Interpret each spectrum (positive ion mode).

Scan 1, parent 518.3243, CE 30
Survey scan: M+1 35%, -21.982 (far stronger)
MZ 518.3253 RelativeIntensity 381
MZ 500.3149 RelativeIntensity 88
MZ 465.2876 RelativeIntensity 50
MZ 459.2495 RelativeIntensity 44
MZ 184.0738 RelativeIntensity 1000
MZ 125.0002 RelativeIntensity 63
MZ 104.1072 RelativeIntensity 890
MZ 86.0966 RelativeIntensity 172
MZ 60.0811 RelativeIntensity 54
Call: Ion formula C24H50NNaO7P+; adduct and structure open. Likely class: Glycerophospholipids. Another ion of the same compound would help confirm this. tR 5.6 min.
Assigned peaks: 60.0811 = C3H10N+ | 86.0966 = C5H12N+ | 104.1072 = C5H14NO+ | 459.2495 = C21H41NaO7P+ | 518.3253 = C24H50NNaO7P+ precursor

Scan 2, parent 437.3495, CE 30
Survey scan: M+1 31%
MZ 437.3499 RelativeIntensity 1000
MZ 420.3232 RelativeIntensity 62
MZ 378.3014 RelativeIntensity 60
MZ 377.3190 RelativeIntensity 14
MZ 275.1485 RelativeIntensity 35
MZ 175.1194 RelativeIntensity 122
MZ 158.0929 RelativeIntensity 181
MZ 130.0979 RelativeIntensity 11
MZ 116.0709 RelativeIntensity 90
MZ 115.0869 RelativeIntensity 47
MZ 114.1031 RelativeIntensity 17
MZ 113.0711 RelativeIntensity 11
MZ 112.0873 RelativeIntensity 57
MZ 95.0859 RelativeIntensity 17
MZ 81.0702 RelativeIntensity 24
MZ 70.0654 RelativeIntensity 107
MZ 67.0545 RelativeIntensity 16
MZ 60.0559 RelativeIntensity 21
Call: Likely formula C24H44N4O3 ([M+H]+, ion C24H45N4O3+). Likely class: Carboxylic acids and derivatives. tR 5.7 min.
Assigned peaks: 67.0545 = C5H7+ | 70.0654 = C4H8N+ | 81.0702 = C6H9+ | 95.0859 = C7H11+ | 112.0873 = C5H10N3+ | 113.0711 = C5H9N2O+ | 114.1031 = C5H12N3+ | 115.0869 = C5H11N2O+ | 116.0709 = C5H10NO2+ | 130.0979 = C5H12N3O+ | 158.0929 = C6H12N3O2+ | 175.1194 = C6H15N4O2+ | 378.3014 = C23H40NO3+ | 420.3232 = C24H42N3O3+ | 437.3499 = C24H45N4O3+ precursor

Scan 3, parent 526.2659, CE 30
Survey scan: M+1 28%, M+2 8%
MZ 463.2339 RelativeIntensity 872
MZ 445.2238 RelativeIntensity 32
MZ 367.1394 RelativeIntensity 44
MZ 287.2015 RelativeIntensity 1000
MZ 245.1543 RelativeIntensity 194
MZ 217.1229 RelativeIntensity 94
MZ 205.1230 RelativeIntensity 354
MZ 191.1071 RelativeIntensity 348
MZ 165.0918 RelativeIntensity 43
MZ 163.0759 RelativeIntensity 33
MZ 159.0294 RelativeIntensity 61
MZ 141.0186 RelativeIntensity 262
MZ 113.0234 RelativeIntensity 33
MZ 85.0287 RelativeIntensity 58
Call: Likely formula C26H36O10 ([M+NH4]+, ion C26H40NO10+). Likely class: Prenol lipids. tR 5.7 min.
Assigned peaks: 85.0287 = C4H5O2+ | 141.0186 = C6H5O4+ | 159.0294 = C6H7O5+ | 165.0918 = C10H13O2+ | 191.1071 = C12H15O2+ | 205.1230 = C13H17O2+ | 217.1229 = C14H17O2+ | 245.1543 = C16H21O2+ | 287.2015 = C19H27O2+ | 367.1394 = C18H23O8+ | 463.2339 = C25H35O8+

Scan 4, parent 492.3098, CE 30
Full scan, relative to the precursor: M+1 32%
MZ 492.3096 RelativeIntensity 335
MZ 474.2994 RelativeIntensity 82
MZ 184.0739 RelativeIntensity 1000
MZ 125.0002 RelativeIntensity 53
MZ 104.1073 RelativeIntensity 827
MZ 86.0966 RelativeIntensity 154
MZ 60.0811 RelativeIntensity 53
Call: [M+H]+ of LPC 16:2, C24H46NO7P (rule-based lipid annotation). tR 5.7 min.
Assigned peaks: 60.0811 = C3H10N+ | 86.0966 = C5H12N+ | 104.1073 = C5H14NO+ | 125.0002 = C2H6O4P+ | 184.0739 = C5H15NO4P+ | 474.2994 = C24H45NO6P+ | 492.3096 = C24H47NO7P+ precursor

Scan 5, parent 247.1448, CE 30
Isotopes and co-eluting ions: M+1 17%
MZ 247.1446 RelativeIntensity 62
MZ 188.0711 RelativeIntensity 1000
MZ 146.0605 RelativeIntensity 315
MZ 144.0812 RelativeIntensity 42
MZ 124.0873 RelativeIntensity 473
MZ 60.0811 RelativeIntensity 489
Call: Level 2: Hypaphorine | C14H18N2O2 | [M+H]+ | C(c1c[nH]c2ccccc12)C(C(=O)[O-])[N+](C)(C)C. Compound class: Carboxylic acids and derivatives. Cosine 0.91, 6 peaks. tR 5.7 min.
Assigned peaks: 60.0811 = C3H10N+ protonated trimethylamine | 144.0812 = C10H10N+ | 146.0605 = C9H8NO+ | 188.0711 = C11H10NO2+ | 247.1446 = C14H19N2O2+ precursor

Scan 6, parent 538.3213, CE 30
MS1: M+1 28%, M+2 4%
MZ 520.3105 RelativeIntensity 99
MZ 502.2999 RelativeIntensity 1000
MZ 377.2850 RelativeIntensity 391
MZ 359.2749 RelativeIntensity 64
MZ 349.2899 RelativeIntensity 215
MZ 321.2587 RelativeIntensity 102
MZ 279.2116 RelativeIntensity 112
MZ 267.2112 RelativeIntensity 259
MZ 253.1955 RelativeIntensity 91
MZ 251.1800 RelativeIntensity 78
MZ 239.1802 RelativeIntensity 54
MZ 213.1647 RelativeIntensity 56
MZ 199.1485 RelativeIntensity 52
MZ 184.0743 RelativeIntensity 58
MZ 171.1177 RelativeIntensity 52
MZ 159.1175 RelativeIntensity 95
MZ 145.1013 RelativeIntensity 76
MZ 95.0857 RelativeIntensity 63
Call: Ion formula C29H48NO6S+; adduct and structure open. Likely class: Steroids and steroid derivatives. tR 5.7 min.
Assigned peaks: 95.0857 = C7H11+ | 145.1013 = C11H13+ | 159.1175 = C12H15+ | 171.1177 = C13H15+ | 199.1485 = C15H19+ | 213.1647 = C16H21+ | 239.1802 = C18H23+ | 251.1800 = C19H23+ | 253.1955 = C19H25+ | 267.2112 = C20H27+ | 279.2116 = C21H27+ | 321.2587 = C24H33+ | 349.2899 = C26H37+ | 359.2749 = C27H35+ | 377.2850 = C27H37O+ | 502.2999 = C29H44NO4S+ | 520.3105 = C29H46NO5S+

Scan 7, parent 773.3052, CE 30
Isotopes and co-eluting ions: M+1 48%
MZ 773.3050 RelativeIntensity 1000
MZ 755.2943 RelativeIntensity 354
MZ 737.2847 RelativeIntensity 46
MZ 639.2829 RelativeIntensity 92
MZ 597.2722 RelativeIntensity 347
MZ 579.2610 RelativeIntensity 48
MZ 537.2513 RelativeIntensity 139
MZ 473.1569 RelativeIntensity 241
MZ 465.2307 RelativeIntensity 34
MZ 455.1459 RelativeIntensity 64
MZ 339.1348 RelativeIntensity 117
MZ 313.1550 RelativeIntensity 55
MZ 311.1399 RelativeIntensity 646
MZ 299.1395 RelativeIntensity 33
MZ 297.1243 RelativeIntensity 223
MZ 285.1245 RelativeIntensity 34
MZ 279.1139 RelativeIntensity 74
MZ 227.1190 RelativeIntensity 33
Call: Likely formula C40H44N4O12 ([M+H]+, ion C40H45N4O12+). Likely class: Tetrapyrroles and derivatives. tR 5.8 min.
Assigned peaks: 227.1190 = C14H15N2O+ | 279.1139 = C17H15N2O2+ | 285.1245 = C16H17N2O3+ | 297.1243 = C17H17N2O3+ | 299.1395 = C17H19N2O3+ | 311.1399 = C18H19N2O3+ | 313.1550 = C18H21N2O3+ | 339.1348 = C19H19N2O4+ | 455.1459 = C23H23N2O8+ | 473.1569 = C23H25N2O9+ | 537.2513 = C32H33N4O4+ | 597.2722 = C34H37N4O6+ | 737.2847 = C40H41N4O10+ | 755.2943 = C40H43N4O11+ | 773.3050 = C40H45N4O12+ precursor

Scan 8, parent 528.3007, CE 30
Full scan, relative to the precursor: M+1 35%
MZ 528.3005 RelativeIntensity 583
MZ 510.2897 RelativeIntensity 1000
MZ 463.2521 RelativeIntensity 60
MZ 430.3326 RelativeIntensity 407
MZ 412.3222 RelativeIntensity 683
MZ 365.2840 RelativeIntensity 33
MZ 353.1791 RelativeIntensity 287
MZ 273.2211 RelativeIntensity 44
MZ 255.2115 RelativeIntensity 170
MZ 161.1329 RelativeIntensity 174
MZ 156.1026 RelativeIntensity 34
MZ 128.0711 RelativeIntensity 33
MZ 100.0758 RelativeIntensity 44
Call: Likely formula C27H45NO7S ([M+H]+, ion C27H46NO7S+). Likely class: Steroids and steroid derivatives. tR 5.8 min.
Assigned peaks: 100.0758 = C5H10NO+ | 161.1329 = C12H17+ | 255.2115 = C19H27+ | 273.2211 = C19H29O+ | 353.1791 = C19H29O4S+ | 430.3326 = C27H44NO3+ | 463.2521 = C26H39O5S+ | 510.2897 = C27H44NO6S+ | 528.3005 = C27H46NO7S+ precursor

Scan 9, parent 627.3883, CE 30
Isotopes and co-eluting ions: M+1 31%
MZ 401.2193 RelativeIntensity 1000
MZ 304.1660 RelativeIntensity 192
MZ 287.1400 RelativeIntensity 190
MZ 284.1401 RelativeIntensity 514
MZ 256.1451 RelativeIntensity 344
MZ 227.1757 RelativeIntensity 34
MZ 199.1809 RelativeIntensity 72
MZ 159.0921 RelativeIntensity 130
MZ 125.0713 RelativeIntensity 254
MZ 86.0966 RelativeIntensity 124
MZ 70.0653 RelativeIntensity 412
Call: Likely formula C33H50N6O6 ([M+H]+, ion C33H51N6O6+). Likely class: Polypeptides. tR 5.8 min.
Candidates for C33H50N6O6 [M+H]+, with the chance of each: CCC(C)C(N)C(=O)NC(C(=O)N1CCCC1C(=O)NC(Cc1c[nH]c2ccccc12)C(=O)NC(C(=O)O)C(C)C)C(C)CC (in silico) (0.08) | CCC(C)C(NC(=O)C(N)CC(C)C)C(=O)N1CCCC1C(=O)NC(Cc1c[nH]c2ccccc12)C(=O)NC(C(=O)O)C(C)C (in silico) (0.07) | other (0.85)
Assigned peaks: 70.0653 = C4H8N+ | 86.0966 = C5H12N+ | 125.0713 = C6H9N2O+ | 159.0921 = C10H11N2+ | 199.1809 = C11H23N2O+ | 256.1451 = C15H18N3O+ | 284.1401 = C16H18N3O2+ | 287.1400 = C16H19N2O3+ | 304.1660 = C16H22N3O3+ | 401.2193 = C21H29N4O4+

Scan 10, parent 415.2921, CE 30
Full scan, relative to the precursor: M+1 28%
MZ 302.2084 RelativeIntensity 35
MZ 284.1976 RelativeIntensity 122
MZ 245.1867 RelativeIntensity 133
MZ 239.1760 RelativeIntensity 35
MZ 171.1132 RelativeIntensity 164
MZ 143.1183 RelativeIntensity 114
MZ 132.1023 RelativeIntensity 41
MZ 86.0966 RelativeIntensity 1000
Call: Likely formula C20H38N4O5 ([M+H]+, ion C20H39N4O5+). Likely class: Polypeptides. tR 5.8 min.
Assigned peaks: 86.0966 = C5H12N+ | 132.1023 = C6H14NO2+ | 143.1183 = C7H15N2O+ | 171.1132 = C8H15N2O2+ | 245.1867 = C12H25N2O3+ | 284.1976 = C14H26N3O3+

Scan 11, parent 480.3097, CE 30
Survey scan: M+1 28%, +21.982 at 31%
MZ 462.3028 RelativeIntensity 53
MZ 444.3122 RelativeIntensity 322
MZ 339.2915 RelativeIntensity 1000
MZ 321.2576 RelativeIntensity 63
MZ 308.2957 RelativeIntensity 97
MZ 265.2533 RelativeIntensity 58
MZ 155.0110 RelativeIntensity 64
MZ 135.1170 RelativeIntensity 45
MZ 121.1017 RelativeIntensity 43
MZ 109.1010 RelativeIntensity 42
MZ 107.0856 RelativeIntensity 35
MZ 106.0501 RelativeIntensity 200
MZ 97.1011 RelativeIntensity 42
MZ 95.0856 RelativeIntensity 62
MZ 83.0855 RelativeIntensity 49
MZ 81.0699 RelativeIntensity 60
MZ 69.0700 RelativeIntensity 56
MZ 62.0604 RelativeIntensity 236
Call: Fragments are those of a lysophosphatidylethanolamine. Mass fits LPE 18:1, C23H46NO7P, as [M+H]+. tR 5.8 min.
Assigned peaks: 62.0604 = C2H8NO+ | 69.0700 = C5H9+ | 81.0699 = C6H9+ | 83.0855 = C6H11+ | 95.0856 = C7H11+ | 97.1011 = C7H13+ | 106.0501 = C3H8NO3+ | 109.1010 = C8H13+ | 121.1017 = C9H13+ | 135.1170 = C10H15+ | 155.0110 = C3H8O5P+ | 265.2533 = C18H33O+ | 308.2957 = C20H38NO+

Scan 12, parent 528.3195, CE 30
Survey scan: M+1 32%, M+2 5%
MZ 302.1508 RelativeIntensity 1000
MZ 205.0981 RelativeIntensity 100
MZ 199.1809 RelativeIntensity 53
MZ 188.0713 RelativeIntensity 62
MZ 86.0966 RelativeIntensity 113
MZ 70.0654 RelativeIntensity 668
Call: Likely formula C28H41N5O5 ([M+H]+, ion C28H42N5O5+). tR 5.8 min.
Candidates for C28H41N5O5 [M+H]+, with the chance of each: CCC(C)C(NC(=O)C(N)CC(C)C)C(=O)N1CCCC1C(=O)NC(Cc1c[nH]c2ccccc12)C(=O)O (in silico) (0.07) | CCC(C)C(N)C(=O)NC(C(=O)N1CCCC1C(=O)NC(Cc1c[nH]c2ccccc12)C(=O)O)C(C)CC (in silico) (0.04) | other (0.89)
Assigned peaks: 70.0654 = C4H8N+ | 86.0966 = C5H12N+ | 188.0713 = C11H10NO2+ | 199.1809 = C11H23N2O+ | 205.0981 = C11H13N2O2+ | 302.1508 = C16H20N3O3+

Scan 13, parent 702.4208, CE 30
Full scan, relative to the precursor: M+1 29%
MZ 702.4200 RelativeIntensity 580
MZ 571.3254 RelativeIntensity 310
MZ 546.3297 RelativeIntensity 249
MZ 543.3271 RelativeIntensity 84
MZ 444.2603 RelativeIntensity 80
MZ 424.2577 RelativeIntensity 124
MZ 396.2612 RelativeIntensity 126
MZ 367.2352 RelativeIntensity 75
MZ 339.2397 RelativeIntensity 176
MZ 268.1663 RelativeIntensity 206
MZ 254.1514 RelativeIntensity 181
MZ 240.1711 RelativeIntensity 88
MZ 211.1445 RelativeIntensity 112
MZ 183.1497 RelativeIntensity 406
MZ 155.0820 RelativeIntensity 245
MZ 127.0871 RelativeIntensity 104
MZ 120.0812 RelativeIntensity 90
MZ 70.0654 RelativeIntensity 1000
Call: Likely formula C35H55N7O8 ([M+H]+, ion C35H56N7O8+). Likely class: Polypeptides. tR 5.8 min.
Assigned peaks: 70.0654 = C4H8N+ | 120.0812 = C8H10N+ | 127.0871 = C6H11N2O+ | 155.0820 = C7H11N2O2+ | 183.1497 = C10H19N2O+ | 211.1445 = C11H19N2O2+ | 240.1711 = C12H22N3O2+ | 254.1514 = C12H20N3O3+ | 268.1663 = C13H22N3O3+ | 339.2397 = C17H31N4O3+ | 367.2352 = C18H31N4O4+ | 546.3297 = C28H44N5O6+ | 571.3254 = C29H43N6O6+ | 702.4200 = C35H56N7O8+ precursor

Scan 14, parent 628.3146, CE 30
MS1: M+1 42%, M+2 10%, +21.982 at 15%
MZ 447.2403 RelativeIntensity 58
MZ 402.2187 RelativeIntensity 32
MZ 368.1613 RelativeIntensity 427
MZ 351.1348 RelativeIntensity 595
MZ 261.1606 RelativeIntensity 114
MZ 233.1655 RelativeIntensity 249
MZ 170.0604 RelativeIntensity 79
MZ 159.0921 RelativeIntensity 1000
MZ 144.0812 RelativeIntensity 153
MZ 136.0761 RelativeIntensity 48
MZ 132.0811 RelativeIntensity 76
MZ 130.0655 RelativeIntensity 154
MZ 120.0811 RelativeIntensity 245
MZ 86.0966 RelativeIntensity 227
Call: Likely formula C35H41N5O6 ([M+H]+, ion C35H42N5O6+). Likely class: Polypeptides. tR 5.9 min.
Candidates for C35H41N5O6 [M+H]+, with the chance of each: CCC(C)C(NC(=O)C(N)Cc1ccccc1)C(=O)NC(Cc1c[nH]c2ccccc12)C(=O)NC(Cc1ccc(O)cc1)C(=O)O (in silico) (0.09) | CC(C)CC(NC(=O)C(N)Cc1ccccc1)C(=O)NC(Cc1c[nH]c2ccccc12)C(=O)NC(Cc1ccc(O)cc1)C(=O)O (in silico) (0.04) | other (0.87)
Assigned peaks: 86.0966 = C5H12N+ | 120.0811 = C8H10N+ | 130.0655 = C9H8N+ | 132.0811 = C9H10N+ | 136.0761 = C8H10NO+ | 144.0812 = C10H10N+ | 159.0921 = C10H11N2+ | 170.0604 = C11H8NO+ | 233.1655 = C14H21N2O+ | 261.1606 = C15H21N2O2+ | 351.1348 = C20H19N2O4+ | 368.1613 = C20H22N3O4+ | 447.2403 = C26H31N4O3+

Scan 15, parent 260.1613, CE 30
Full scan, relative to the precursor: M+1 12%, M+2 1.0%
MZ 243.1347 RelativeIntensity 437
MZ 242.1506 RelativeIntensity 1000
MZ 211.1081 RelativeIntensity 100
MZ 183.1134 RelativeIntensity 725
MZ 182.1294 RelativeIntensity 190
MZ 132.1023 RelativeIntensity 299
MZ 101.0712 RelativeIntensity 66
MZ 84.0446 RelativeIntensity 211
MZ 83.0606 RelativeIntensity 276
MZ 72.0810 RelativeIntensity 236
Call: Likely formula C11H21N3O4 ([M+H]+, ion C11H22N3O4+). Likely class: Carboxylic acids and derivatives. tR 5.9 min.
Candidates for C11H21N3O4 [M+H]+, with the chance of each: COC(=O)C(NC(=O)C(N)CCC(N)=O)C(C)C (in silico) (0.12) | other (0.88)
Assigned peaks: 72.0810 = C4H10N+ | 83.0606 = C4H7N2+ | 84.0446 = C4H6NO+ | 101.0712 = C4H9N2O+ | 132.1023 = C6H14NO2+ | 182.1294 = C9H16N3O+ | 183.1134 = C9H15N2O2+ | 211.1081 = C10H15N2O3+ | 242.1506 = C11H20N3O3+ | 243.1347 = C11H19N2O4+

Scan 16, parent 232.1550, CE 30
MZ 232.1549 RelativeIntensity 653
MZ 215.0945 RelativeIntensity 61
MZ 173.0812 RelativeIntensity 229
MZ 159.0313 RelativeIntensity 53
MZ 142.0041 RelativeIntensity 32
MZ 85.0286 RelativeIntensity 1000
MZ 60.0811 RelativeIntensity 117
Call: Ion formula C11H22NO4+; adduct and structure open. Likely class: Fatty Acyls. tR 5.9 min.
Assigned peaks: 60.0811 = C3H10N+ | 85.0286 = C4H5O2+ | 173.0812 = C8H13O4+ | 232.1549 = C11H22NO4+ precursor

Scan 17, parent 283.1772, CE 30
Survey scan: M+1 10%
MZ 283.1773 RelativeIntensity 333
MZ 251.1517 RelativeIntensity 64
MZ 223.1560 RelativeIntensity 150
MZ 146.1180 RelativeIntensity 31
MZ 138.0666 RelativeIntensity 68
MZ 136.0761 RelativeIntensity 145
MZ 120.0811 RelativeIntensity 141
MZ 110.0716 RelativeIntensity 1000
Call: Likely formula C13H22N4O3 ([M+H]+, ion C13H23N4O3+). Likely class: Carboxylic acids and derivatives. tR 5.9 min.
Candidates for C13H22N4O3 [M+H]+, with the chance of each: COC(=O)C(Cc1cnc[nH]1)NC(=O)C(N)CC(C)C (in silico) (0.05) | COC(=O)C(CC(C)C)NC(=O)C(N)Cc1cnc[nH]1 (0.04) | CCC(C)C(NC(=O)C(N)Cc1cnc[nH]1)C(=O)OC (in silico) (0.03) | other (0.88)
Assigned peaks: 110.0716 = C5H8N3+ | 120.0811 = C8H10N+ | 136.0761 = C8H10NO+ | 138.0666 = C6H8N3O+ | 223.1560 = C11H19N4O+ | 251.1517 = C12H19N4O2+ | 283.1773 = C13H23N4O3+ precursor

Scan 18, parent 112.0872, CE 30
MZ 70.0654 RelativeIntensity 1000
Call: Ion formula C5H10N3+; adduct and structure open. May be an in-source fragment. tR 5.9 min.
Assigned peaks: 70.0654 = C4H8N+

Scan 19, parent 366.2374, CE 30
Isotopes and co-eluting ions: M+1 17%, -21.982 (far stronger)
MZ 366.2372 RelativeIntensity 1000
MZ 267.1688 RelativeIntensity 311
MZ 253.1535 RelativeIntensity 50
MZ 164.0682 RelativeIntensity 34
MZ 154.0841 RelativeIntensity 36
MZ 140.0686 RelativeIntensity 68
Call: Likely formula C17H33N3O4 ([M+Na]+, ion C17H33N3NaO4+). tR 5.9 min.
Assigned peaks: 140.0686 = C5H11NNaO2+ | 154.0841 = C6H13NNaO2+ | 164.0682 = C7H11NNaO2+ | 253.1535 = C11H22N2NaO3+ | 267.1688 = C12H24N2NaO3+ | 366.2372 = C17H33N3NaO4+ precursor

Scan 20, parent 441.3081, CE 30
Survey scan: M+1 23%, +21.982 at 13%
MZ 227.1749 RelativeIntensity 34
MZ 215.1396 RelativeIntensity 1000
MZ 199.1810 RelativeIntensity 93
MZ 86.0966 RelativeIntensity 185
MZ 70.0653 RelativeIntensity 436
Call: Likely formula C22H40N4O5 ([M+H]+, ion C22H41N4O5+). Likely class: Polypeptides. tR 5.9 min.
Candidates for C22H40N4O5 [M+H]+, with the chance of each: CCC(C)C(NC(=O)C(N)CC(C)C)C(=O)N1CCCC1C(=O)NC(C(=O)O)C(C)C (in silico) (0.04) | CC(C)CC(N)C(=O)NC(CC(C)C)C(=O)N1CCCC1C(=O)NC(C(=O)O)C(C)C (in silico) (0.03) | CCC(C)C(N)C(=O)NC(C(=O)N1CCCC1C(=O)NC(C(=O)O)C(C)C)C(C)CC (in silico) (0.03) | other (0.90)
Assigned peaks: 70.0653 = C4H8N+ | 86.0966 = C5H12N+ | 199.1810 = C11H23N2O+ | 215.1396 = C10H19N2O3+

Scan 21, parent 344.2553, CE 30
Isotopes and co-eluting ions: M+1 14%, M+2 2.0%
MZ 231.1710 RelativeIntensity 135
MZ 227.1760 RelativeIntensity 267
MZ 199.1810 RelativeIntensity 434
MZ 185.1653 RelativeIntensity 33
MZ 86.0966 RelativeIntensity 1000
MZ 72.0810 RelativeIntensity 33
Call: Ion formula C17H34N3O4+; adduct and structure open. tR 5.9 min.
Assigned peaks: 86.0966 = C5H12N+ | 199.1810 = C11H23N2O+ | 227.1760 = C12H23N2O2+ | 231.1710 = C11H23N2O3+

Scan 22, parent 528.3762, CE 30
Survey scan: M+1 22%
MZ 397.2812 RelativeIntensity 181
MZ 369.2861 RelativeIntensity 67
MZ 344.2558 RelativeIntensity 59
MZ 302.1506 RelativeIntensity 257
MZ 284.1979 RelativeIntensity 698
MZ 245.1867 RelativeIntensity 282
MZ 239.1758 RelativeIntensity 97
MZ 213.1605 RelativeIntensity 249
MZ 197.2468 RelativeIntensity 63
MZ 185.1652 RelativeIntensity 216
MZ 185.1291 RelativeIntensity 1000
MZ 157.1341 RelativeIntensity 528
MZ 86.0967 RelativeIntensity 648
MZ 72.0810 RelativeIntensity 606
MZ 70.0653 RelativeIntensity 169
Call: Likely formula C26H49N5O6 ([M+H]+, ion C26H50N5O6+). Likely class: Carboxylic acids and derivatives. tR 6.0 min.
Assigned peaks: 70.0653 = C4H8N+ | 72.0810 = C4H10N+ | 86.0967 = C5H12N+ | 157.1341 = C8H17N2O+ | 185.1291 = C9H17N2O2+ | 185.1652 = C10H21N2O+ | 213.1605 = C11H21N2O2+ | 239.1758 = C13H23N2O2+ | 245.1867 = C12H25N2O3+ | 284.1979 = C14H26N3O3+ | 344.2558 = C17H34N3O4+ | 369.2861 = C19H37N4O3+ | 397.2812 = C20H37N4O4+

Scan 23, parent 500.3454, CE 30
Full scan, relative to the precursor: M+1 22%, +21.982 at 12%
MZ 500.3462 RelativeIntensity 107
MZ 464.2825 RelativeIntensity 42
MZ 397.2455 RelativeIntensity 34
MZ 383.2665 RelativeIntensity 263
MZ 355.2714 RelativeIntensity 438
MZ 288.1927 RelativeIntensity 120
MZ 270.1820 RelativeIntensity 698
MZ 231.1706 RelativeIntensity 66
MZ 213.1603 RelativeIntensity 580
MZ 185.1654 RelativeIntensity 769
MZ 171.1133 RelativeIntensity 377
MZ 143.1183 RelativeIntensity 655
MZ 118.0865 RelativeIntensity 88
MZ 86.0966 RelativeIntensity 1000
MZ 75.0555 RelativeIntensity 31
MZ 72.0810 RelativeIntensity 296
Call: Likely formula C24H45N5O6 ([M+H]+, ion C24H46N5O6+). Likely class: Polypeptides. tR 6.0 min.
Assigned peaks: 72.0810 = C4H10N+ | 86.0966 = C5H12N+ | 118.0865 = C5H12NO2+ | 143.1183 = C7H15N2O+ | 171.1133 = C8H15N2O2+ | 185.1654 = C10H21N2O+ | 213.1603 = C11H21N2O2+ | 231.1706 = C11H23N2O3+ | 270.1820 = C13H24N3O3+ | 288.1927 = C13H26N3O4+ | 355.2714 = C18H35N4O3+ | 383.2665 = C19H35N4O4+ | 500.3462 = C24H46N5O6+ precursor

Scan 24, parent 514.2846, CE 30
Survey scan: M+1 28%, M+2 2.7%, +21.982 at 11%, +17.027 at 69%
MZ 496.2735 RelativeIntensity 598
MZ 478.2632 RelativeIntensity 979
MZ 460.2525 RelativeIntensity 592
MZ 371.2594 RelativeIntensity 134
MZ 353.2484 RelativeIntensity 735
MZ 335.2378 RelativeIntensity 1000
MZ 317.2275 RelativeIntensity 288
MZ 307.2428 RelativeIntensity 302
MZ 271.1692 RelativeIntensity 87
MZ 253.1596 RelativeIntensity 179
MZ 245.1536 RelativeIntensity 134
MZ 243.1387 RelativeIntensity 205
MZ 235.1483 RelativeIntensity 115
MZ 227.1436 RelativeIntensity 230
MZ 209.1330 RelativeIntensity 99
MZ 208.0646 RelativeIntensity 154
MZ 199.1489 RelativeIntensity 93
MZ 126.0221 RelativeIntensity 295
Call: Ion formula C26H44NO7S+; adduct and structure open. Likely class: Steroids and steroid derivatives. tR 6.0 min.
Assigned peaks: 126.0221 = C2H8NO3S+ | 199.1489 = C15H19+ | 208.0646 = C7H14NO4S+ | 209.1330 = C16H17+ | 227.1436 = C16H19O+ | 235.1483 = C18H19+ | 243.1387 = C16H19O2+ | 245.1536 = C16H21O2+ | 253.1596 = C18H21O+ | 271.1692 = C18H23O2+ | 307.2428 = C23H31+ | 317.2275 = C24H29+ | 335.2378 = C24H31O+ | 353.2484 = C24H33O2+ | 371.2594 = C24H35O3+ | 460.2525 = C26H38NO4S+ | 478.2632 = C26H40NO5S+ | 496.2735 = C26H42NO6S+

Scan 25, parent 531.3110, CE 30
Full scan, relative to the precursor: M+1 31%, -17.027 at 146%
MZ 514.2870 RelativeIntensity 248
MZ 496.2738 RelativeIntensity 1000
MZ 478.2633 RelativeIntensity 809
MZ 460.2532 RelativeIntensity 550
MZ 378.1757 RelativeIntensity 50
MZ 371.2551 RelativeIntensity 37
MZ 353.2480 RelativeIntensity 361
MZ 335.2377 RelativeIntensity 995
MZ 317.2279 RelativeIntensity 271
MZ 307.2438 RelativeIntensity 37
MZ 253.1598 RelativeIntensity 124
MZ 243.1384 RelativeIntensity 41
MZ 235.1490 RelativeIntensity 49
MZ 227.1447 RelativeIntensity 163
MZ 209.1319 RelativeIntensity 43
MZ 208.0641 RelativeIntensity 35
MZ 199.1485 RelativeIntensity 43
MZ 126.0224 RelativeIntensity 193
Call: Likely formula C26H43NO7S ([M+NH4]+, ion C26H47N2O7S+). Likely class: Steroids and steroid derivatives. tR 6.0 min.
Candidates for C26H43NO7S [M+NH4]+, with the chance of each: 7-oxo-taurodeoxycholate, CC(CCC(=O)NCCS(=O)(=O)O)C1CCC2C3C(=O)CC4CC(O)CCC4(C)C3CC(O)C12C (0.44) | other (0.56)
Assigned peaks: 126.0224 = C2H8NO3S+ | 199.1485 = C15H19+ | 209.1319 = C8H21N2O2S+ | 243.1384 = C16H19O2+ | 253.1598 = C18H21O+ | 317.2279 = C24H29+ | 460.2532 = C26H38NO4S+ | 478.2633 = C26H40NO5S+ | 496.2738 = C26H42NO6S+

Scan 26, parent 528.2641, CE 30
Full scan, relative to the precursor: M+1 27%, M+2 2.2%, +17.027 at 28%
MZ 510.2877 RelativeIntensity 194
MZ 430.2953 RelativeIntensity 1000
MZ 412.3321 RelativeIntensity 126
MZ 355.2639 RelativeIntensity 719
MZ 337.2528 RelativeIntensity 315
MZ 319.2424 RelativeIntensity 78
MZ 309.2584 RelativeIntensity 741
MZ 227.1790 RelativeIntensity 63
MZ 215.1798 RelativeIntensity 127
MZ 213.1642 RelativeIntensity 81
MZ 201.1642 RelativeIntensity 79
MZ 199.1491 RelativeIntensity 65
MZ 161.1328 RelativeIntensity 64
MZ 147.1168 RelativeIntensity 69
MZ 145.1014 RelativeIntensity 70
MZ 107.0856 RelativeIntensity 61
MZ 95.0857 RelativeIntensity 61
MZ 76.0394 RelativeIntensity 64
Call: Likely formula C26H41NO8S ([M+H]+, ion C26H42NO8S+). Likely class: Steroids and steroid derivatives. tR 6.1 min.
Candidates for C26H41NO8S [M+H]+, with the chance of each: CC(CCC(=O)NCC(=O)O)C1CCC2C3CCC4CC(OS(=O)(=O)O)CCC4(C)C3CC(=O)C12C (in silico) (0.22) | other (0.78)
Assigned peaks: 76.0394 = C2H6NO2+ | 95.0857 = C7H11+ | 107.0856 = C8H11+ | 145.1014 = C11H13+ | 147.1168 = C11H15+ | 161.1328 = C12H17+ | 199.1491 = C15H19+ | 201.1642 = C15H21+ | 213.1642 = C16H21+ | 215.1798 = C16H23+ | 227.1790 = C17H23+ | 309.2584 = C23H33+ | 319.2424 = C24H31+ | 337.2528 = C24H33O+ | 355.2639 = C24H35O2+ | 430.2953 = C26H40NO4+

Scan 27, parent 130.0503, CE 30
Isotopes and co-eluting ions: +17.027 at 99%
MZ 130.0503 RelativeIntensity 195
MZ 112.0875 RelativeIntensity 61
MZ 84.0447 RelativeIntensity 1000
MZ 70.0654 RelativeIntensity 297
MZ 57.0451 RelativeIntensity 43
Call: Ion formula C5H8NO3+; adduct and structure open. May be an in-source fragment. tR 6.1 min.
Assigned peaks: 84.0447 = C4H6NO+ | 130.0503 = C5H8NO3+ precursor

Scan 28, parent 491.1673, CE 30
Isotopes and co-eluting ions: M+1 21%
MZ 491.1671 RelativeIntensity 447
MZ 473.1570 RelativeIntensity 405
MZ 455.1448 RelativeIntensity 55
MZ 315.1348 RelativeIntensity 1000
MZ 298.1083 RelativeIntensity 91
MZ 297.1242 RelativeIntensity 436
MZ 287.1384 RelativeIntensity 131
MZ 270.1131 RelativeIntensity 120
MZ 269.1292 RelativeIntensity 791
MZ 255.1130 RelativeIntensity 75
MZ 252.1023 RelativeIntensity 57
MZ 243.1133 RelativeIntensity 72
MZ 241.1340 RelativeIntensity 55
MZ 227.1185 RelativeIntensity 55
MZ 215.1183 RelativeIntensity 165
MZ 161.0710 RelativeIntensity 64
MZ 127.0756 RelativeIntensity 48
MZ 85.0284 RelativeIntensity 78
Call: Tentative composition C23H27N2O10+. tR 6.1 min.
Assigned peaks: 85.0284 = C4H5O2+ | 127.0756 = C7H11O2+ | 161.0710 = C9H9N2O+ | 215.1183 = C13H15N2O+ | 227.1185 = C14H15N2O+ | 241.1340 = C15H17N2O+ | 243.1133 = C14H15N2O2+ | 252.1023 = C16H14NO2+ | 255.1130 = C15H15N2O2+ | 269.1292 = C16H17N2O2+ | 270.1131 = C16H16NO3+ | 297.1242 = C17H17N2O3+ | 298.1083 = C17H16NO4+ | 315.1348 = C17H19N2O4+ | 455.1448 = C23H23N2O8+ | 473.1570 = C23H25N2O9+ | 491.1671 = C23H27N2O10+ precursor

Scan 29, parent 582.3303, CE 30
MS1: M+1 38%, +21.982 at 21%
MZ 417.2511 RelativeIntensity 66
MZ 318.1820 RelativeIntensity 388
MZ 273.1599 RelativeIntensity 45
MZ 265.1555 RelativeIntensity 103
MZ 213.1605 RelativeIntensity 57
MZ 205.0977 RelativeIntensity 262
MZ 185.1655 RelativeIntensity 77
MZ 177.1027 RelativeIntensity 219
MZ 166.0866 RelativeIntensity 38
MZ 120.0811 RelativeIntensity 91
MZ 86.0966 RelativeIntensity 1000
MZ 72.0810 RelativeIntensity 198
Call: Likely formula C31H43N5O6 ([M+H]+, ion C31H44N5O6+). tR 6.1 min.
Candidates for C31H43N5O6 [M+H]+, with the chance of each: CCC(C)C(NC(=O)C(Cc1ccccc1)NC(=O)CN)C(=O)NC(C(=O)NC(Cc1ccccc1)C(=O)O)C(C)C (in silico) (0.20) | other (0.80)
Assigned peaks: 72.0810 = C4H10N+ | 86.0966 = C5H12N+ | 120.0811 = C8H10N+ | 177.1027 = C10H13N2O+ | 185.1655 = C10H21N2O+ | 205.0977 = C11H13N2O2+ | 213.1605 = C11H21N2O2+ | 265.1555 = C14H21N2O3+ | 273.1599 = C16H21N2O2+ | 318.1820 = C17H24N3O3+ | 417.2511 = C22H33N4O4+

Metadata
Species: Homo sapiens
MS platform: Thermo Q Exactive Plus Orbitrap
This injection: material: jejunum lumen supernatant; method: HILIC, positive mode; time: time point 3; factor: Time point 3
Title: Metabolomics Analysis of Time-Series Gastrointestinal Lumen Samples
